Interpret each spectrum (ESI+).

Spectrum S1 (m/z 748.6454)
m/z 184.0723, intensità 0.24 (C9H12O4+•); m/z 409.3505, intensità 0.06; m/z 423.3487, intensità 0.10 (C26H47O4+); m/z 479.4057, intensità 0.15 (C30H55O4+); m/z 493.4301, intensità 0.08; m/z 494.4914, intensità 0.08 (C32H64NO2+); m/z 522.5211, intensità 0.07 (C34H68NO2+); m/z 730.7049, intensità 0.14; m/z 731.5806, intensità 0.07; m/z 748.6418, intensità 1.00 (C46H86NO6+ (precursor))
Interpretation: Level 4: C46H86NO6+. RT 9.3 min.

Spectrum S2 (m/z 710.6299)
m/z 409.3316, intensità 0.06 (C25H45O4+); m/z 411.3453, intensità 0.28 (C25H47O4+); m/z 437.3629, intensità 0.28 (C27H49O4+); m/z 439.3789, intensità 0.11 (C27H51O4+); m/z 467.4091, intensità 0.07 (C29H55O4+); m/z 549.4869, intensità 0.07 (C35H65O4+); m/z 577.5187, intensità 0.30 (C37H69O4+); m/z 605.5487, intensità 0.06 (C39H73O4+); m/z 680.6210, intensità 0.47 (C42H82NO5+); m/z 710.6296, intensità 1.00 (C43H84NO6+ (precursor))
Interpretation: The ion is C43H84NO6+. Likely class: Glycerolipids. RT 9.2 min.

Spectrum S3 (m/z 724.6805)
m/z 313.2711, intensità 0.03; m/z 339.2880, intensità 0.38 (C21H39O3+); m/z 425.3968, intensità 0.47 (C27H53O3+); m/z 451.4095, intensità 0.02; m/z 453.4259, intensità 0.01; m/z 689.6429, intensità 1.00 (C45H85O4+); m/z 707.6523, intensità 0.06 (C45H87O5+); m/z 724.6791, intensità 0.44 (C45H90NO5+ (precursor))
Interpretation: diacylglycerol; DG 18:1_24:0; C45H86O5; [M+NH4]+. RT 9.6 min.

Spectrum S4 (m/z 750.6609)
m/z 451.3778, intensità 0.10 (C28H51O4+); m/z 479.4120, intensità 0.14 (C30H55O4+); m/z 481.4260, intensità 0.11 (C30H57O4+); m/z 493.4279, intensità 0.06 (C31H57O4+); m/z 507.4436, intensità 0.10 (C32H59O4+); m/z 519.4424, intensità 0.06 (C33H59O4+); m/z 522.5264, intensità 0.15 (C34H68NO2+); m/z 540.5353, intensità 0.06 (C34H70NO3+); m/z 732.7230, intensità 0.09; m/z 750.6616, intensità 1.00 (C46H88NO6+ (precursor))
Interpretation: The ion is C46H88NO6+. Likely class: Glycerolipids. RT 9.5 min.

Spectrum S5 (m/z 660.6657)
m/z 252.2684, intensità 0.02 (C17H34N+); m/z 264.2685, intensità 0.23 (C18H34N+); m/z 280.2997, intensità 0.02 (C19H38N+); m/z 282.2802, intensità 0.03 (C18H36NO+); m/z 292.3004, intensità 0.25 (C20H38N+); m/z 310.3110, intensità 0.04 (C20H40NO+); m/z 376.3953, intensità 0.01 (C26H50N+); m/z 630.6550, intensità 0.03 (C43H84NO+); m/z 642.6537, intensità 0.10 (C44H84NO+); m/z 660.6666, intensità 1.00 (C44H86NO2+ (precursor))
Interpretation: ceramide; Cer 44:1;O2; C44H87NO3; [M+H-H2O]+. RT 9.3 min.

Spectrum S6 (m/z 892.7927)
m/z 575.5037, intensità 0.67 (C37H67O4+); m/z 577.5195, intensità 0.09 (C37H69O4+); m/z 592.5012, intensità 0.13 (C37H68O5+•); m/z 593.5065, intensità 0.18; m/z 601.5189, intensità 0.07; m/z 603.5352, intensità 0.73 (C39H71O4+); m/z 605.5415, intensità 0.07; m/z 857.7614, intensità 0.31 (C55H101O6+); m/z 875.7670, intensità 0.16 (C55H103O7+); m/z 892.7960, intensità 1.00 (C55H106NO7+ (precursor))
Interpretation: Likely formula C55H102O7 ([M+NH4]+, ion C55H106NO7+). Likely class: Glycerolipids. RT 9.5 min.

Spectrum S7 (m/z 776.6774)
m/z 477.3919, intensità 0.17 (C30H53O4+); m/z 479.4109, intensità 0.17 (C30H55O4+); m/z 494.4929, intensità 0.31 (C32H64NO2+); m/z 505.4254, intensità 0.24 (C32H57O4+); m/z 507.4426, intensità 0.24 (C32H59O4+); m/z 522.5246, intensità 1.00 (C34H68NO2+); m/z 533.4567, intensità 0.14 (C34H61O4+); m/z 540.5344, intensità 0.34 (C34H70NO3+); m/z 758.7407, intensità 0.48; m/z 776.6790, intensità 0.46 (C48H90NO6+ (precursor))
Interpretation: The ion is C48H90NO6+. RT 9.5 min.

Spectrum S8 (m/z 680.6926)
m/z 284.2942, intensità 0.04 (C18H38NO+); m/z 312.3261, intensità 0.04 (C20H42NO+); m/z 396.4194, intensità 0.05 (C26H54NO+); m/z 495.2639, intensità 0.05; m/z 551.3278, intensità 0.05; m/z 607.3956, intensità 0.10; m/z 662.6798, intensità 0.65 (C44H88NO2+); m/z 663.4567, intensità 0.21; m/z 678.4437, intensità 0.08; m/z 680.6912, intensità 1.00 (C44H90NO3+ (precursor))
Interpretation: Likely formula C44H89NO3 ([M+H]+, ion C44H90NO3+). RT 9.5 min.

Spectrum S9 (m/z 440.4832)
m/z 310.3458, intensità 0.10 (C21H44N+); m/z 311.3537, intensità 0.01; m/z 312.3611, intensità 0.04 (C21H46N+); m/z 328.3582, intensità 0.12 (C21H46NO+); m/z 338.3800, intensità 0.01; m/z 396.4563, intensità 0.01 (C27H58N+); m/z 423.3397, intensità 0.01; m/z 440.4818, intensità 1.00 (C29H62NO+ (precursor))
Interpretation: The ion is C29H62NO+. RT 9.6 min.

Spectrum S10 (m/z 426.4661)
m/z 58.0672, intensità 0.01; m/z 338.3776, intensità 0.18 (C23H48N+); m/z 339.3856, intensità 0.02; m/z 340.3942, intensità 0.01 (C23H50N+); m/z 356.3887, intensità 0.11 (C23H50NO+); m/z 382.4402, intensità 0.01 (C26H56N+); m/z 426.4677, intensità 1.00 (C28H60NO+ (precursor))
Interpretation: The ion is C28H60NO+. Likely class: Organonitrogen compounds. RT 9.4 min.

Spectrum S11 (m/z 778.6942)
m/z 479.4080, intensità 0.21 (C30H55O4+); m/z 493.4255, intensità 0.09 (C31H57O4+); m/z 507.4404, intensità 0.37 (C32H59O4+); m/z 521.4555, intensità 0.14 (C33H61O4+); m/z 522.5250, intensità 0.27 (C34H68NO2+); m/z 533.4568, intensità 0.10 (C34H61O4+); m/z 535.4717, intensità 0.21 (C34H63O4+); m/z 540.5350, intensità 0.12 (C34H70NO3+); m/z 561.4891, intensità 0.09 (C36H65O4+); m/z 778.6922, intensità 1.00 (C48H92NO6+ (precursor))
Interpretation: The ion is C48H92NO6+. RT 9.7 min.

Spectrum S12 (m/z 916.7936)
m/z 575.5043, intensità 0.07 (C37H67O4+); m/z 591.4965, intensità 0.05 (C37H67O5+); m/z 593.5084, intensità 0.05; m/z 601.5207, intensità 0.10 (C39H69O4+); m/z 603.5349, intensità 0.14 (C39H71O4+); m/z 617.5141, intensità 0.22 (C39H69O5+); m/z 629.5508, intensità 0.05 (C41H73O4+); m/z 881.7601, intensità 0.22 (C57H101O6+); m/z 899.7655, intensità 0.13 (C57H103O7+); m/z 916.7942, intensità 1.00 (C57H106NO7+ (precursor))
Interpretation: Likely formula C57H102O7 ([M+NH4]+, ion C57H106NO7+). RT 9.5 min.

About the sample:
Species: Homo sapiens
Genotype: empty vector
Strain: Huh7 Lok cell line
Medium: delipidated serum DMEM
Method: QTOF positive mode
Dose: 200 uM
Time: 24 h
Treatment: oleic acid
Material: cells
Project: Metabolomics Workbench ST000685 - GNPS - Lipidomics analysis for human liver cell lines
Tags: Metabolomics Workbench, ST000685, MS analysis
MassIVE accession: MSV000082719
